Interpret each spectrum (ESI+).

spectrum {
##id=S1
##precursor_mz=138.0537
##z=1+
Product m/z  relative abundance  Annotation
94.0663  373  C6H8N+
93.0597  395
92.0490  570  C6H6N+
80.0502  158  C5H6N+
79.0411  967
78.9608  194
78.0342  999  C5H4N+
68.0489  121  C4H6N+
67.9346  168
66.0347  258  C4H4N+
65.0392  469  C5H5+
63.0232  180  C5H3+
60.9872  463
60.9530  169
56.0513  248
55.9352  277
53.9977  262  C2NO+
53.0400  390  C4H5+
52.0321  232
52.0184  129  C3H2N+
52.0032  242
51.0236  342  C4H3+
}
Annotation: Composition C7H8NO2+; not identified further. Likely class: Pyridines and derivatives. Retention 1.7 min.

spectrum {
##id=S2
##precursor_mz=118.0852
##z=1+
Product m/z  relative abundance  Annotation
107.0702  36
100.9347  56
94.0427  40
91.0529  80
90.9800  35
79.0495  105
77.0380  180
74.9230  83
72.9363  77
70.0394  96
67.0296  432
66.0423  75
65.0403  79
64.0328  35
62.9828  117
62.9308  63
59.0707  117
58.0648  999  C3H8N+
57.9373  101
53.0377  120  C4H5+
52.0188  59  C3H2N+
51.0221  130  C4H3+
}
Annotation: Composition C5H12NO2+; not identified further. Retention 1.8 min.

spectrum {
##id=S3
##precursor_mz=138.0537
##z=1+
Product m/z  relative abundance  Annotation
115.0510  271
109.0866  119
94.0662  318  C6H8N+
93.0578  866
92.0490  231  C6H6N+
80.0494  276  C5H6N+
79.0430  784
78.0338  999  C5H4N+
68.0488  303  C4H6N+
67.0546  339  C5H7+
66.0471  388
66.0325  327  C4H4N+
65.0396  690  C5H5+
64.9805  127
62.9821  234
60.9858  568
56.9424  339
55.9351  587
55.0561  168
54.0334  131
53.0378  395  C4H5+
52.0318  393
}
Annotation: Composition C7H8NO2+; not identified further. Likely class: Pyridines and derivatives. Retention 1.8 min.

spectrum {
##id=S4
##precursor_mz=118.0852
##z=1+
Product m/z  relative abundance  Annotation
94.0418  71
91.0533  232
90.9030  92
89.9444  14
80.0482  31
79.0537  88
78.0440  23
77.0373  171
67.0297  149
65.0382  117  C5H5+
63.9308  13
63.0219  34
59.0695  36
58.0653  999  C3H8N+
56.9646  55
55.9364  37
53.0398  37
53.0130  26
52.0240  42
51.9427  25
51.0224  143  C4H3+
}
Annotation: Composition C5H12NO2+; not identified further. Retention 1.9 min.

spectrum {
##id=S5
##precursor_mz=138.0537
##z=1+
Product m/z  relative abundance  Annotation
92.0506  286  C6H6N+
87.9596  56
80.0472  87
79.0415  276
78.0319  439
77.0386  106  C6H5+
68.0642  105
67.9798  100
67.0383  143
67.0192  68  C4H3O+
66.0412  173
66.0333  149  C4H4N+
65.0379  999  C5H5+
62.9810  257
60.9876  143
58.0659  123
55.9335  433
54.0330  114
53.9777  102
53.0393  746  C4H5+
52.0304  449
51.0245  119
}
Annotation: Composition C7H8NO2+; not identified further. Likely class: Pyridines and derivatives. Retention 1.9 min.

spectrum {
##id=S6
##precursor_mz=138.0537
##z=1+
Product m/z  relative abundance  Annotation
115.0544  129
94.0646  300  C6H8N+
93.0584  210
92.0502  152  C6H6N+
87.9552  105
80.0522  130
79.0414  549
78.0364  429
69.9758  105
68.9412  148
67.0567  178
67.0401  244
66.0448  119
66.0329  138  C4H4N+
65.0390  999  C5H5+
60.9856  183
55.9347  208
54.0348  106
53.0374  170  C4H5+
52.0318  332
51.0238  216  C4H3+
50.0149  249
}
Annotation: Composition C7H8NO2+; not identified further. Likely class: Pyridines and derivatives. Retention 1.9 min.

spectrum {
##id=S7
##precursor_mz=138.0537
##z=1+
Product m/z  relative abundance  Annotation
94.0641  329  C6H8N+
93.0593  340
92.0489  940  C6H6N+
81.9350  132
80.0475  84
79.0418  999
78.0333  817  C5H4N+
77.0257  96
67.0533  243  C5H7+
67.0417  378
66.0374  464
65.0396  714  C5H5+
60.9862  441
58.9607  107
56.0131  139  C2H2NO+
55.9336  158
55.0172  167  C3H3O+
53.0360  451
52.9468  86
52.0319  199
51.9403  324
51.0216  357  C4H3+
}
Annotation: Composition C7H8NO2+; not identified further. Likely class: Pyridines and derivatives. Retention 2.0 min.

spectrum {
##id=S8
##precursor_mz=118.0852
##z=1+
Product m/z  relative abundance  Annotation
116.0505  21
104.9244  23
103.0602  24
102.0457  26
100.9395  17
89.0401  45
80.0474  29
78.0399  27
77.0392  128
74.9179  19
67.0289  194
65.0362  72
63.0254  30
62.9827  38
62.0132  27
61.9804  17
61.0076  29
59.0685  101
58.0648  999  C3H8N+
55.9355  25
52.0306  53
51.0223  129  C4H3+
}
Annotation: Composition C5H12NO2+; not identified further. Retention 2.1 min.

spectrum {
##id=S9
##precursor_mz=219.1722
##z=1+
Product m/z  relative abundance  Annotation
175.1070  217
159.0804  211
145.0959  330
145.0620  211
133.1008  476  C10H13+
129.0723  326
128.0592  235
120.0839  195
119.0865  727  C9H11+
105.0689  999  C8H9+
105.0285  234
93.0667  372
91.0542  794  C7H7+
81.0689  501  C6H9+
80.0608  209
79.0526  676
78.0402  196
77.0383  463  C6H5+
69.0704  429  C5H9+
67.0538  779  C5H7+
55.0533  578  C4H7+
53.0370  424
}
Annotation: Composition C15H23O+; not identified further. Retention 2.2 min.

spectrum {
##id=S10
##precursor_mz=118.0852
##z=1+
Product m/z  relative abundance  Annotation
103.0523  46
102.9235  28
94.0392  56
91.0542  56
91.0434  33
89.9403  30
78.0417  31
77.0375  147
77.0135  29
75.9271  40
75.0184  93
67.0522  40
67.0286  351
65.9217  27
65.0390  109  C5H5+
62.9818  130
59.0676  121
58.0646  999  C3H8N+
55.9359  82
53.0370  82  C4H5+
52.0160  114
51.0216  340  C4H3+
}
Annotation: Composition C5H12NO2+; not identified further. Retention 2.2 min.

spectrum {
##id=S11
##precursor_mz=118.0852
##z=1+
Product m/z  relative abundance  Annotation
104.0491  67
103.0511  14
94.0364  33
92.0472  61
91.9025  15
91.0522  127
90.9093  21
79.0541  73
77.0357  152
76.9324  28
74.9241  48
67.0285  246
66.0403  41
65.0374  103  C5H5+
63.0215  21
59.0716  111
58.0649  999  C3H8N+
56.0478  48
55.9332  53
53.0396  51  C4H5+
52.0190  45  C3H2N+
51.0213  97
}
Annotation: Composition C5H12NO2+; not identified further. Retention 2.2 min.

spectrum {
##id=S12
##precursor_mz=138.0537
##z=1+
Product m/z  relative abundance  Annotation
121.0915  155
115.0533  363
94.0623  225
93.0560  187
92.0481  999  C6H6N+
80.0491  267  C5H6N+
79.0418  212
79.0292  68
78.0338  779  C5H4N+
77.0369  265
68.9436  71
67.0420  260
66.0471  235
66.0312  235
65.0382  571  C5H5+
62.9801  121
60.9851  349
55.0549  250  C4H7+
53.0370  436
52.0299  121
51.0234  625  C4H3+
50.0145  94
}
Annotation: Composition C7H8NO2+; not identified further. Likely class: Pyridines and derivatives. Retention 2.2 min.

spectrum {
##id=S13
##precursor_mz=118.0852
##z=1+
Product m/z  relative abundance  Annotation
106.0613  21
103.0577  28
94.0371  35
91.0550  107
78.0407  36
77.0395  100
76.9385  23
74.9211  72
70.0628  18
67.0314  53
65.0395  129  C5H5+
64.9277  19
64.0195  44
60.9884  43
59.0742  26
58.0657  999  C3H8N+
57.0578  19
54.0424  31
52.0303  12
52.0159  42
51.0241  207  C4H3+
}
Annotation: Composition C5H12NO2+; not identified further. Retention 2.2 min.

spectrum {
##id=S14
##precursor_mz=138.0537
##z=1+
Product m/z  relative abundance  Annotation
138.0561  267  C7H8NO2+ (precursor)
115.0616  289
94.0648  212  C6H8N+
93.0579  416
92.0498  940  C6H6N+
89.0359  130
82.9847  179
80.0474  201
79.0414  973
78.0332  590  C5H4N+
77.0406  410
68.0516  228
67.0406  272
66.0459  154
66.0367  140
65.0394  999  C5H5+
60.9863  268
55.9339  416
55.0193  125  C3H3O+
53.0381  792  C4H5+
52.0321  604
51.0234  556  C4H3+
}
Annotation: Composition C7H8NO2+; not identified further. Likely class: Pyridines and derivatives. Retention 2.2 min.

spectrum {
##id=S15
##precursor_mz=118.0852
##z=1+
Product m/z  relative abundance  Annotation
100.9323  38
98.0109  43
94.0386  54
91.0556  101
88.9336  39
78.0468  60
77.0392  158
74.9191  28
67.0281  187
66.0423  38
65.0381  251  C5H5+
64.9245  35
63.0220  78
62.9280  31
62.0157  31
60.9849  38
59.0674  120
58.0654  999  C3H8N+
55.9341  55
53.0400  39
52.0177  57  C3H2N+
51.0225  124  C4H3+
}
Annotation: Composition C5H12NO2+; not identified further. Retention 2.3 min.

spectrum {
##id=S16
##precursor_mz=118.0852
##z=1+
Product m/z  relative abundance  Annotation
106.0630  19
103.0493  47
94.0429  120
91.0559  140
90.9018  85
79.0548  74
78.0466  28
77.0523  39
77.0371  160
74.9191  149
67.0281  225
66.0402  17
65.0366  116
64.9294  48
60.9866  39
59.0666  81
58.0647  999  C3H8N+
55.9346  14
53.0115  15
52.0303  43
52.0173  31
51.0214  150  C4H3+
}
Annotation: Composition C5H12NO2+; not identified further. Retention 2.3 min.

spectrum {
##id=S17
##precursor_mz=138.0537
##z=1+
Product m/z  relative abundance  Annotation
115.0536  141
102.9418  186
94.0646  749  C6H8N+
92.0497  612  C6H6N+
91.0566  122
80.0488  160
79.0426  491
78.0353  471
77.9516  132
77.0405  181
76.9602  139
67.0410  563
66.0421  164
66.0325  140  C4H4N+
65.0391  999  C5H5+
63.0249  159
55.9364  260
54.0424  134
53.0373  454  C4H5+
52.0306  603
51.0233  513  C4H3+
50.0153  197
}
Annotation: Composition C7H8NO2+; not identified further. Likely class: Pyridines and derivatives. Retention 2.4 min.

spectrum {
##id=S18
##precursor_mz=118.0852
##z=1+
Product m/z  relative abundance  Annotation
91.0542  104
90.9389  33
90.9013  30
77.0411  116
74.9212  36
67.0534  22
67.0290  264
66.0469  17
66.0329  17
65.0393  170  C5H5+
64.9751  12
60.9721  22
59.0728  27
59.0610  13
58.0651  999  C3H8N+
55.9344  25
52.0182  27
51.0238  166  C4H3+
}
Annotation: Composition C5H12NO2+; not identified further. Retention 2.5 min.

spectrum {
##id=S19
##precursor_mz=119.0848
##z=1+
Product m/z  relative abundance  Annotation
104.0628  41
103.0565  40
102.9235  28
100.9325  42
94.0774  46
92.0599  51
91.0552  325  C7H7+
89.0384  62  C7H5+
79.0527  60  C6H7+
78.0458  328
78.0221  75
77.0397  999  C6H5+
76.0316  25
67.0455  73
67.0296  97
66.0419  61
65.0396  684  C5H5+
63.0214  31
56.9659  38
53.0402  26
52.0306  59
51.0234  393  C4H3+
}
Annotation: Composition C9H11+; not identified further. Retention 2.8 min.

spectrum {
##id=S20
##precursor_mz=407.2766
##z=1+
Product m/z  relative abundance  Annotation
163.1075  249
147.1150  380
137.0955  388  C9H13O+
135.0813  795  C9H11O+
133.1009  375  C10H13+
123.1152  339  C9H15+
123.0786  612
121.0996  705  C9H13+
119.0858  501  C9H11+
109.1001  999  C8H13+
109.0636  340  C7H9O+
107.0846  726  C8H11+
95.0852  720  C7H11+
93.0708  869  C7H9+
91.0533  430  C7H7+
81.0687  681  C6H9+
69.0681  512
67.0538  592  C5H7+
57.0685  310  C4H9+
57.0334  540  C3H5O+
55.0540  583  C4H7+
55.0177  317  C3H3O+
}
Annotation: Composition C24H39O5+; not identified further. Likely class: Prenol lipids. Retention 3.3 min.

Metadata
Species named by the depositors: Marine sponges, algae and tunicates
Study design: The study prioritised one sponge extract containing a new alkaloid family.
Sample: material: marine sponge n-BuOH extract; method: UPLC-QTOF MS/MS, Agilent 6545; extract: n-BuOH partition of EtOH extract
Title: Marine Specimens Lab
